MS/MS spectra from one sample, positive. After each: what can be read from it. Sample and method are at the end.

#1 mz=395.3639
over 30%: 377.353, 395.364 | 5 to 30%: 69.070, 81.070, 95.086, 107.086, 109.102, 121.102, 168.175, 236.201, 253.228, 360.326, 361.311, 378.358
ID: Best ion formula, uncertain: C24H47N2O2+. Eluted at 369 s.
Peaks:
m/z 69.070 C5H9+
m/z 81.070 C6H9+
m/z 95.086 C7H11+
m/z 107.086 C8H11+
m/z 109.102 C8H13+
m/z 121.102 C9H13+
m/z 168.175 C11H22N+
m/z 236.201 C15H26NO+
m/z 253.228 C15H29N2O+
m/z 360.326 C24H42NO+ loss of H2O + NH3
m/z 377.353 C24H45N2O+ loss of H2O
m/z 395.364 C24H47N2O2+ precursor

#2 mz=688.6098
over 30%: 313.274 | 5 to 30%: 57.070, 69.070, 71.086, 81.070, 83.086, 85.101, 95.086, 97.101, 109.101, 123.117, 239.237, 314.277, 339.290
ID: Likely formula C40H78O7 ([M+NH4]+, ion C40H82NO7+). Class: Glycerolipids. Eluted at 372 s.
Peaks:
m/z 57.070 C4H9+
m/z 69.070 C5H9+
m/z 71.086 C5H11+
m/z 81.070 C6H9+
m/z 83.086 C6H11+
m/z 85.101 C6H13+
m/z 95.086 C7H11+
m/z 97.101 C7H13+
m/z 109.101 C8H13+
m/z 123.117 C9H15+
m/z 239.237 C16H31O+
m/z 313.274 C19H37O3+
m/z 339.290 C21H39O3+
Possible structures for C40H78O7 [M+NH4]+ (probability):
CCCCCCCCCCCCCCCCCC(=O)OCC(O)COCC(O)COC(=O)CCCCCCCCCCCCCCC (in silico) 0.06
CCCCCCCCCCCCCCCCCC(=O)OCC(COC(=O)CCCCCCCCCCCCCCC)OCC(O)CO 0.04
CCCCCCCCCCCCCCCCCC(=O)OCC(CO)OC(CO)COC(=O)CCCCCCCCCCCCCCC 0.04
other 0.86

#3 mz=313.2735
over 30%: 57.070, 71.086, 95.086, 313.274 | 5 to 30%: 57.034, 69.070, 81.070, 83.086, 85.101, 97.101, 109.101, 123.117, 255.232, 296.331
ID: Composition C19H37O3+; not identified further. Class: Glycerolipids. Eluted at 374 s.
Peaks:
m/z 57.034 C3H5O+
m/z 57.070 C4H9+
m/z 69.070 C5H9+
m/z 71.086 C5H11+
m/z 81.070 C6H9+
m/z 83.086 C6H11+
m/z 85.101 C6H13+
m/z 95.086 C7H11+
m/z 97.101 C7H13+
m/z 109.101 C8H13+
m/z 123.117 C9H15+
m/z 255.232 C16H31O2+ loss of C3H6O
m/z 313.274 C19H37O3+ precursor

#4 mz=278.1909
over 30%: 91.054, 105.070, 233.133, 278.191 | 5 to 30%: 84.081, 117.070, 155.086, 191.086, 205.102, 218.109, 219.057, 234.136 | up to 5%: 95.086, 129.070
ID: Composition C20H24N+; not identified further. Class: Dibenzocycloheptenes. Eluted at 374 s.
Peaks:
m/z 84.081 C5H10N+
m/z 91.054 C7H7+
m/z 95.086 C7H11+
m/z 105.070 C8H9+
m/z 117.070 C9H9+
m/z 129.070 C10H9+
m/z 155.086 C12H11+
m/z 191.086 C15H11+ loss of C5H13N
m/z 205.102 C16H13+ loss of C4H11N
m/z 218.109 C17H14+•
m/z 233.133 C18H17+ loss of C2H7N
m/z 278.191 C20H24N+ precursor

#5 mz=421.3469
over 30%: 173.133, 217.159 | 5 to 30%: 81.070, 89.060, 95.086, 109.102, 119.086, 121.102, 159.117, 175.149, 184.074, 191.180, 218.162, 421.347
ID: Composition C30H45O+; not identified further. Eluted at 376 s.
Peaks:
m/z 81.070 C6H9+
m/z 95.086 C7H11+
m/z 109.102 C8H13+
m/z 119.086 C9H11+
m/z 121.102 C9H13+
m/z 159.117 C12H15+
m/z 173.133 C13H17+
m/z 175.149 C13H19+
m/z 191.180 C14H23+
m/z 217.159 C15H21O+
m/z 421.347 C30H45O+ precursor

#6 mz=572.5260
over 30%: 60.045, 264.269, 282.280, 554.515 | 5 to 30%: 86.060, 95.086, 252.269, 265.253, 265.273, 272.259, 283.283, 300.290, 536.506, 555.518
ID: Likely formula C34H69NO5 ([M+H]+, ion C34H70NO5+). Class: Sphingolipids. Eluted at 381 s.
Peaks:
m/z 60.045 C2H6NO+
m/z 86.060 C4H8NO+
m/z 95.086 C7H11+
m/z 252.269 C17H34N+
m/z 264.269 C18H34N+
m/z 265.253 C18H33O+
m/z 272.259 C16H34NO2+
m/z 282.280 C18H36NO+
m/z 300.290 C18H38NO2+
m/z 536.506 C34H66NO3+ loss of 2 H2O
m/z 554.515 C34H68NO4+ loss of H2O

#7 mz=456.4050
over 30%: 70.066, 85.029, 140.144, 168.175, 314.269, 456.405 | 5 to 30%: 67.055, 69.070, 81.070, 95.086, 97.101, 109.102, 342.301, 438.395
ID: Best ion formula, uncertain: C27H54NO4+. Eluted at 382 s.
Peaks:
m/z 67.055 C5H7+
m/z 69.070 C5H9+
m/z 70.066 C4H8N+
m/z 81.070 C6H9+
m/z 85.029 C4H5O2+
m/z 95.086 C7H11+
m/z 97.101 C7H13+
m/z 109.102 C8H13+
m/z 140.144 C9H18N+
m/z 168.175 C11H22N+
m/z 314.269 C18H36NO3+
m/z 342.301 C20H40NO3+
m/z 438.395 C27H52NO3+ loss of H2O
m/z 456.405 C27H54NO4+ precursor

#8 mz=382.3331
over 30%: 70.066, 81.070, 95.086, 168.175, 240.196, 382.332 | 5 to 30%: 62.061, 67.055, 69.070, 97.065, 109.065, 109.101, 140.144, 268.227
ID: Best ion formula, uncertain: C23H44NO3+. Eluted at 382 s.
Peaks:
m/z 62.061 C2H8NO+
m/z 67.055 C5H7+
m/z 69.070 C5H9+
m/z 70.066 C4H8N+
m/z 81.070 C6H9+
m/z 95.086 C7H11+
m/z 97.065 C6H9O+
m/z 109.065 C7H9O+
m/z 109.101 C8H13+
m/z 140.144 C9H18N+
m/z 168.175 C11H22N+
m/z 240.196 C14H26NO2+
m/z 268.227 C16H30NO2+
m/z 382.332 C23H44NO3+ precursor

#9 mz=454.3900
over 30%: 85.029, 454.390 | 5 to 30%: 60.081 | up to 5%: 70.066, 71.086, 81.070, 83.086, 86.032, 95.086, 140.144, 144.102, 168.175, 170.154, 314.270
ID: [M+H]+ of CAR 20:1, C27H51NO4 (rule-based lipid annotation). Eluted at 383 s.
Peaks:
m/z 60.081 C3H10N+
m/z 81.070 C6H9+
m/z 85.029 C4H5O2+
m/z 95.086 C7H11+
m/z 454.390 C27H52NO4+ precursor

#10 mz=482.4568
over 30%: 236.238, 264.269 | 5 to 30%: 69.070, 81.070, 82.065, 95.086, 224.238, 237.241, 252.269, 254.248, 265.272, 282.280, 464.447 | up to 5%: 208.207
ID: Level 3: Cer 30:1;O2 | C30H59NO3 | [M+H]+. Eluted at 384 s.
Peaks:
m/z 69.070 C5H9+
m/z 81.070 C6H9+
m/z 82.065 C5H8N+
m/z 95.086 C7H11+
m/z 208.207 C14H26N+
m/z 224.238 C15H30N+
m/z 236.238 C16H30N+
m/z 252.269 C17H34N+
m/z 254.248 C16H32NO+
m/z 264.269 C18H34N+
m/z 282.280 C18H36NO+
m/z 464.447 C30H58NO2+ loss of H2O

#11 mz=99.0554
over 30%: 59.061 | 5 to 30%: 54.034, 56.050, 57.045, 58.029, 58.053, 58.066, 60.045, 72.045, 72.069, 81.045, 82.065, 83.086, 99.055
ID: Composition C4H7N2O+; not identified further. Eluted at 385 s.
Peaks:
m/z 54.034 C3H4N+ loss of CH3NO
m/z 56.050 C3H6N+ loss of HNCO
m/z 57.045 C2H5N2+ loss of C2H2O
m/z 58.029 C2H4NO+ loss of C2H3N
m/z 60.045 C2H6NO+ loss of C2HN
m/z 72.045 C3H6NO+ loss of HCN
m/z 81.045 C4H5N2+ loss of H2O
m/z 99.055 C4H7N2O+ precursor

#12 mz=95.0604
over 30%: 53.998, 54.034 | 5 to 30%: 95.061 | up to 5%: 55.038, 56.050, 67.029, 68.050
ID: Composition C5H7N2+; not identified further. Eluted at 385 s.
Peaks:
m/z 54.034 C3H4N+ loss of C2H3N
m/z 56.050 C3H6N+ loss of C2HN
m/z 95.061 C5H7N2+ precursor

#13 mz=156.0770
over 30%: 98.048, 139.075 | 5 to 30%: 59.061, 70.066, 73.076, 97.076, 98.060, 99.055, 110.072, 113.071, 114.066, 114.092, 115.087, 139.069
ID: Composition C6H10N3O2+; not identified further. Eluted at 386 s.
Peaks:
m/z 59.061 C2H7N2+ loss of C4H3NO2
m/z 70.066 C4H8N+ loss of C2H2N2O2
m/z 73.076 C3H9N2+ loss of C3HNO2
m/z 97.076 C5H9N2+ loss of CHNO2
m/z 98.060 C5H8NO+ loss of CH2N2O
m/z 99.055 C4H7N2O+ loss of C2H3NO
m/z 110.072 C5H8N3+ loss of CH2O2
m/z 113.071 C5H9N2O+ loss of HNCO
m/z 114.066 C4H8N3O+ loss of C2H2O
m/z 139.075 C6H9N3O+•

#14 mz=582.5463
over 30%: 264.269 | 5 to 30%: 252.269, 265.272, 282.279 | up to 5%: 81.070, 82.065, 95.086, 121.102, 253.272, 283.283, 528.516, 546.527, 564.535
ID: Lipid Cer 36:1;O3 (C36H71NO4, [M+H]+); chains and positions are not fixed. Eluted at 386 s.
Peaks:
m/z 252.269 C17H34N+
m/z 264.269 C18H34N+
m/z 282.279 C18H36NO+

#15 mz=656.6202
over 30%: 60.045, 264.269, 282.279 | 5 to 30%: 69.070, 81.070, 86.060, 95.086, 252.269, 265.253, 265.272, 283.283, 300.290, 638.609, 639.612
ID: Composition C40H82NO5+; not identified further. Class: Sphingolipids. Eluted at 387 s.
Peaks:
m/z 60.045 C2H6NO+
m/z 69.070 C5H9+
m/z 81.070 C6H9+
m/z 86.060 C4H8NO+
m/z 95.086 C7H11+
m/z 252.269 C17H34N+
m/z 264.269 C18H34N+
m/z 265.253 C18H33O+
m/z 282.279 C18H36NO+
m/z 300.290 C18H38NO2+
m/z 638.609 C40H80NO4+ loss of H2O

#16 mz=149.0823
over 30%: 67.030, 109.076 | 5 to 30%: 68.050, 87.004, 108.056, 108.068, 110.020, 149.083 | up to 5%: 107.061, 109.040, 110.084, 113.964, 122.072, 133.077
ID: Composition C7H9N4+; not identified further. Eluted at 388 s.
Peaks:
m/z 67.030 C3H3N2+ loss of C4H6N2
m/z 68.050 C4H6N+ loss of C3H3N3
m/z 108.056 C5H6N3+ loss of C2H3N
m/z 108.068 C6H8N2+•
m/z 109.076 C6H9N2+ loss of CN2
m/z 149.083 C7H9N4+ precursor

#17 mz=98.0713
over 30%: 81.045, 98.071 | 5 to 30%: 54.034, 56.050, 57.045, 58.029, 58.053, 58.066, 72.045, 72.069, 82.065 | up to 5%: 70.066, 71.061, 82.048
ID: Composition C4H8N3+; not identified further. Eluted at 388 s.
Peaks:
m/z 54.034 C3H4N+ loss of CH4N2
m/z 56.050 C3H6N+ loss of CH2N2
m/z 57.045 C2H5N2+ loss of C2H3N
m/z 58.066 C3H8N+ loss of CN2
m/z 71.061 C3H7N2+ loss of HCN
m/z 81.045 C4H5N2+ loss of NH3
m/z 98.071 C4H8N3+ precursor

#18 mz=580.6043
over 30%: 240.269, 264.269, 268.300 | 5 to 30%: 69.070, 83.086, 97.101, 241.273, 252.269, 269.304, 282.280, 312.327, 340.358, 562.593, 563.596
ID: Likely formula C38H77NO2 ([M+H]+, ion C38H78NO2+). Eluted at 390 s.
Peaks:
m/z 69.070 C5H9+
m/z 83.086 C6H11+
m/z 97.101 C7H13+
m/z 240.269 C16H34N+
m/z 252.269 C17H34N+
m/z 264.269 C18H34N+
m/z 268.300 C18H38N+
m/z 282.280 C18H36NO+
m/z 312.327 C20H42NO+
m/z 340.358 C22H46NO+
m/z 562.593 C38H76NO+ loss of H2O
Possible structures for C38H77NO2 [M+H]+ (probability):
N-[(2S,3R)-3-hydroxyoctadecan-2-yl]icosanamide, CCCCCCCCCCCCCCCCCCCC(=O)NC(C)C(O)CCCCCCCCCCCCCCC 0.07
CCCCCCCCCCCCCCCCCCCCCC(=O)NC(C)C(O)CCCCCCCCCCCCC (in silico) 0.05
CCCCCCCCCCCCCCCCCCCCCC(=O)NC(O)CCCCCCCCCCCCCCC (in silico) 0.04
other 0.84

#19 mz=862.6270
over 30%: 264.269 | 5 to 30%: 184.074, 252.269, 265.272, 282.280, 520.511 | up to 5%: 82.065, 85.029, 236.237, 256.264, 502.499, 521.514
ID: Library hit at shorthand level: Hex2Cer 18:1;O2/16:0 | C46H87NO13 | [M+H]+. Double-bond positions are not determined. Class: dihexosylceramide. Eluted at 390 s.
Peaks:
m/z 82.065 C5H8N+
m/z 85.029 C4H5O2+
m/z 252.269 C17H34N+
m/z 256.264 C16H34NO+
m/z 264.269 C18H34N+
m/z 282.280 C18H36NO+
m/z 502.499 C34H64NO+
m/z 520.511 C34H66NO2+

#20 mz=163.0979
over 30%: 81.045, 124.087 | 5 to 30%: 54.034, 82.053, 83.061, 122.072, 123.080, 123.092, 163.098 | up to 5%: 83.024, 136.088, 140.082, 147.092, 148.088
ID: Composition C8H11N4+; not identified further. Eluted at 391 s.
Peaks:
m/z 54.034 C3H4N+
m/z 81.045 C4H5N2+ loss of C4H6N2
m/z 83.061 C4H7N2+ loss of C4H4N2
m/z 122.072 C6H8N3+ loss of C2H3N
m/z 123.080 C6H9N3+•
m/z 123.092 C7H11N2+ loss of CN2
m/z 124.087 C6H10N3+ loss of C2HN
m/z 163.098 C8H11N4+ precursor

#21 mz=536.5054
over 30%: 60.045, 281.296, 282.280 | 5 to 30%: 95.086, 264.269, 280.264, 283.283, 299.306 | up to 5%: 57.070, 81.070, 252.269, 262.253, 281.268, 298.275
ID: Composition C34H66NO3+; not identified further. Eluted at 393 s.
Peaks:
m/z 60.045 C2H6NO+
m/z 81.070 C6H9+
m/z 95.086 C7H11+
m/z 264.269 C18H34N+
m/z 280.264 C18H34NO+
m/z 282.280 C18H36NO+
m/z 298.275 C18H36NO2+

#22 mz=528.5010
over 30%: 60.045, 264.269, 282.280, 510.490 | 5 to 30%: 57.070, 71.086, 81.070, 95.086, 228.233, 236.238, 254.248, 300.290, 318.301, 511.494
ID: Likely formula C32H65NO4 ([M+H]+, ion C32H66NO4+). Class: Sphingolipids. Eluted at 394 s.
Peaks:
m/z 57.070 C4H9+
m/z 60.045 C2H6NO+
m/z 71.086 C5H11+
m/z 81.070 C6H9+
m/z 95.086 C7H11+
m/z 228.233 C14H30NO+
m/z 236.238 C16H30N+
m/z 254.248 C16H32NO+
m/z 264.269 C18H34N+
m/z 282.280 C18H36NO+
m/z 300.290 C18H38NO2+
m/z 318.301 C18H40NO3+
m/z 510.490 C32H64NO3+ loss of H2O

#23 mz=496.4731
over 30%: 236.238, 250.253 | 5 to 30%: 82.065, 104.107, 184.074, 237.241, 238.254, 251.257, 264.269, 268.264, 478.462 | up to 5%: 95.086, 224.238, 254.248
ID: Likely formula C31H61NO3 ([M+H]+, ion C31H62NO3+). Class: Sphingolipids. Eluted at 396 s.
Peaks:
m/z 82.065 C5H8N+
m/z 95.086 C7H11+
m/z 104.107 C5H14NO+
m/z 224.238 C15H30N+
m/z 236.238 C16H30N+
m/z 238.254 C16H32N+
m/z 250.253 C17H32N+
m/z 254.248 C16H32NO+
m/z 264.269 C18H34N+
m/z 268.264 C17H34NO+
m/z 478.462 C31H60NO2+ loss of H2O

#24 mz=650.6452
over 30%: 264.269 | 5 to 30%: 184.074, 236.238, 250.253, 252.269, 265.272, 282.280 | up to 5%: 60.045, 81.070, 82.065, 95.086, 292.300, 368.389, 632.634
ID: Level 3: Cer 18:1;O2/24:0 | C42H83NO3 | [M+H]+. Double-bond positions are not determined. Eluted at 397 s.
Peaks:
m/z 82.065 C5H8N+
m/z 236.238 C16H30N+
m/z 250.253 C17H32N+
m/z 252.269 C17H34N+
m/z 264.269 C18H34N+
m/z 282.280 C18H36NO+
m/z 292.300 C20H38N+

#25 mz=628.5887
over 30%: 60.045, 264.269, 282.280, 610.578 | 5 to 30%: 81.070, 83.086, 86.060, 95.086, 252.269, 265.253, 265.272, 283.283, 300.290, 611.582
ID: Composition C38H78NO5+; not identified further. Class: Sphingolipids. Eluted at 398 s.
Peaks:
m/z 60.045 C2H6NO+
m/z 81.070 C6H9+
m/z 83.086 C6H11+
m/z 86.060 C4H8NO+
m/z 95.086 C7H11+
m/z 252.269 C17H34N+
m/z 264.269 C18H34N+
m/z 265.253 C18H33O+
m/z 282.280 C18H36NO+
m/z 300.290 C18H38NO2+
m/z 610.578 C38H76NO4+ loss of H2O

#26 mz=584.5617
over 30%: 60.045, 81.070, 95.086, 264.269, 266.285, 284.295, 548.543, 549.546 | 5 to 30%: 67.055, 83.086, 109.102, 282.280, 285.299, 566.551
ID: Likely formula C36H73NO4 ([M+H]+, ion C36H74NO4+). Class: Sphingolipids. Eluted at 400 s.
Peaks:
m/z 60.045 C2H6NO+
m/z 67.055 C5H7+
m/z 81.070 C6H9+
m/z 83.086 C6H11+
m/z 95.086 C7H11+
m/z 109.102 C8H13+
m/z 264.269 C18H34N+
m/z 266.285 C18H36N+
m/z 282.280 C18H36NO+
m/z 284.295 C18H38NO+
m/z 548.543 C36H70NO2+ loss of 2 H2O
m/z 566.551 C36H72NO3+ loss of H2O

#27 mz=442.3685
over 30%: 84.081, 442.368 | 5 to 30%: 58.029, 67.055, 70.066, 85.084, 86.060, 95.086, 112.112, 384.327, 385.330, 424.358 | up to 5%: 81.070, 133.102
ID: Likely formula C29H47NO2 ([M+H]+, ion C29H48NO2+). Eluted at 400 s.
Peaks:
m/z 58.029 C2H4NO+
m/z 67.055 C5H7+
m/z 70.066 C4H8N+
m/z 81.070 C6H9+
m/z 84.081 C5H10N+
m/z 86.060 C4H8NO+
m/z 95.086 C7H11+
m/z 112.112 C7H14N+
m/z 384.327 C26H42NO+ loss of C3H6O
m/z 424.358 C29H46NO+ loss of H2O
m/z 442.368 C29H48NO2+ precursor
Possible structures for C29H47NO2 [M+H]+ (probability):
COC1CCC2(C)C(CCC3C4CCC5(CC(C)=C4CC32)OC2CC(C)CNC2C5C)C1 0.15
CC(CC1CCCCN(C)C1=O)C1CCC2C3CC=C4CC(O)CCC4(C)C3CCC12C 0.10
CCN1CCCC(CC(C)C2CCC3C4CC=C5CC(O)CCC5(C)C4CCC23C)C1=O 0.06
CC1=C2CC3C(CCC4CC(C)CCC43C)C2CCC2(C1)OC1CC(C)CN(O)C1C2C 0.04
CC(=O)OC1CCC2(C)C(=CCC3C2CCC2(C)C(C(C)C4CCC(C)CN4)CCC32)C1 (in silico) 0.03
other 0.62

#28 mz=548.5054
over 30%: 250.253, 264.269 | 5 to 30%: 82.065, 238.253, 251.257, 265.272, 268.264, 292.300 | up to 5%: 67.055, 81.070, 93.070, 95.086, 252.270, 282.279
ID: ceramide; Cer 35:3;O2; C35H65NO3; [M+H]+. Only the total of carbons and double bonds is known. Eluted at 401 s.
Peaks:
m/z 82.065 C5H8N+
m/z 238.253 C16H32N+
m/z 250.253 C17H32N+
m/z 264.269 C18H34N+
m/z 268.264 C17H34NO+
m/z 292.300 C20H38N+

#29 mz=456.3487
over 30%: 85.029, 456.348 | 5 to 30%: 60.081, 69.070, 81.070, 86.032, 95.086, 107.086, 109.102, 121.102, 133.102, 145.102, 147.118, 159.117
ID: Composition C29H46NO3+; not identified further. Class: Steroids and steroid derivatives. Eluted at 401 s.
Peaks:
m/z 60.081 C3H10N+
m/z 69.070 C5H9+
m/z 81.070 C6H9+
m/z 85.029 C4H5O2+
m/z 95.086 C7H11+
m/z 107.086 C8H11+
m/z 109.102 C8H13+
m/z 121.102 C9H13+
m/z 133.102 C10H13+
m/z 145.102 C11H13+
m/z 147.118 C11H15+
m/z 159.117 C12H15+
m/z 456.348 C29H46NO3+ precursor

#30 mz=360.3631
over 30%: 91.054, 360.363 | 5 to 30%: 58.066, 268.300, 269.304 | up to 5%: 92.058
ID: Composition C25H46N+; not identified further. Class: Benzene and substituted derivatives. Eluted at 403 s.
Peaks:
m/z 58.066 C3H8N+
m/z 91.054 C7H7+
m/z 268.300 C18H38N+ loss of C7H8
m/z 360.363 C25H46N+ precursor

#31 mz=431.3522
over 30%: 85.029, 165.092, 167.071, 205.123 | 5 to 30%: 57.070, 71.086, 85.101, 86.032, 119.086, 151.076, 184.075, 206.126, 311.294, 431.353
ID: Best ion formula, uncertain: C28H47O3+. Eluted at 404 s.
Peaks:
m/z 57.070 C4H9+
m/z 71.086 C5H11+
m/z 85.029 C4H5O2+
m/z 85.101 C6H13+
m/z 119.086 C9H11+
m/z 151.076 C9H11O2+
m/z 165.092 C10H13O2+
m/z 167.071 C9H11O3+
m/z 205.123 C13H17O2+
m/z 311.294 C20H39O2+
m/z 431.353 C28H47O3+ precursor

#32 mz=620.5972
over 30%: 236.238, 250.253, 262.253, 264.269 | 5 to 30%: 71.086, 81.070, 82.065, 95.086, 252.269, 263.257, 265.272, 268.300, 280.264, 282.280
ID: Cer 40:2;O2, C40H77NO3, [M+H]+; ceramide by its class-specific fragments. Only the total of carbons and double bonds is known. Eluted at 404 s.
Peaks:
m/z 71.086 C5H11+
m/z 81.070 C6H9+
m/z 82.065 C5H8N+
m/z 95.086 C7H11+
m/z 236.238 C16H30N+
m/z 250.253 C17H32N+
m/z 252.269 C17H34N+
m/z 262.253 C18H32N+
m/z 264.269 C18H34N+
m/z 268.300 C18H38N+
m/z 280.264 C18H34NO+
m/z 282.280 C18H36NO+

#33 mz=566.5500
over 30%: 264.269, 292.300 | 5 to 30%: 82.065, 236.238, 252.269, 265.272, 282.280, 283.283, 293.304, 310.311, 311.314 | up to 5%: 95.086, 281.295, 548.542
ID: ceramide; Cer 36:1;O2; C36H71NO3; [M+H]+. Sum composition; the individual chains are not resolved. Eluted at 404 s.
Peaks:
m/z 82.065 C5H8N+
m/z 236.238 C16H30N+
m/z 252.269 C17H34N+
m/z 264.269 C18H34N+
m/z 282.280 C18H36NO+
m/z 292.300 C20H38N+
m/z 310.311 C20H40NO+

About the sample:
Organism or sample type: Mus musculus
MS platform: Q-Exactive
Material: feces
Dataset: assorted dataset
